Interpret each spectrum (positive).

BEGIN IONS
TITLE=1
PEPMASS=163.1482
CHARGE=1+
45.033 107
81.070 110 C6H9+ loss of C6H10
89.060 111
95.086 152 C7H11+ loss of C5H8
105.034 211
107.085 284 C8H11+ loss of C4H8
121.101 342 C9H13+ loss of C3H6
139.982 210
145.101 116
163.148 999 C12H19+ (precursor)
END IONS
Composition C12H19+; not identified further. RT 411 s.

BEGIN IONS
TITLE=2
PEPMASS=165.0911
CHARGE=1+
105.070 72 C8H9+ loss of C2H4O2
107.085 113 C8H11+ loss of C2H2O2
109.101 206 C8H13+ loss of C2O2
119.086 289 C9H11+ loss of CH2O2
121.102 81 C9H13+ loss of CO2
123.080 317
137.096 334 C9H13O+ loss of CO
141.978 106
147.081 172 C10H11O+ loss of H2O
165.091 999 C10H13O2+ (precursor)
END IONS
Composition C10H13O2+; not identified further. RT 255 s.

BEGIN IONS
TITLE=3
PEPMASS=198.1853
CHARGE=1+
69.070 70 C5H9+
83.086 232 C6H11+
97.065 69 C6H9O+
97.101 171 C7H13+
100.076 94 C5H10NO+ loss of C7H14
111.080 76 C7H11O+ loss of C5H13N
114.091 101 C6H12NO+ loss of C6H12
163.148 315 C12H19+ loss of H2O + NH3
181.159 293 C12H21O+ loss of NH3
198.185 999 C12H24NO+ (precursor)
END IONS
Composition C12H24NO+; not identified further. RT 410 s.

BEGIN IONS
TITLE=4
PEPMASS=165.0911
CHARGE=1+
95.085 129 C7H11+ loss of C3H2O2
109.101 199 C8H13+ loss of C2O2
119.086 284 C9H11+ loss of CH2O2
121.102 82 C9H13+ loss of CO2
123.081 178
137.096 358 C9H13O+ loss of CO
141.979 99
147.081 203 C10H11O+ loss of H2O
147.117 106
165.091 999 C10H13O2+ (precursor)
END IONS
Composition C10H13O2+; not identified further. RT 203 s.

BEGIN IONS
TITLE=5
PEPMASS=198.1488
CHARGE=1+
69.070 181 C5H9+
97.065 139 C6H9O+
107.086 146 C8H11+ loss of C3H9NO2
111.117 126 C8H15+ loss of C3H5NO2
135.117 440 C10H15+ loss of CH5NO2
152.144 238 C10H18N+ loss of CH2O2
153.128 204 C10H17O+ loss of CH3NO
170.154 157 C10H20NO+ loss of CO
174.985 170
198.149 999 C11H20NO2+ (precursor)
END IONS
Composition C11H20NO2+; not identified further. RT 321 s.

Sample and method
Mass spectrometer: Orbitrap Exploris 480
This injection: run type: blank; method: Pos mode, MS2, Orbitrap Exploris 480, C18
Study: DOM Interlab Ring Trial LCMS - Lab 26
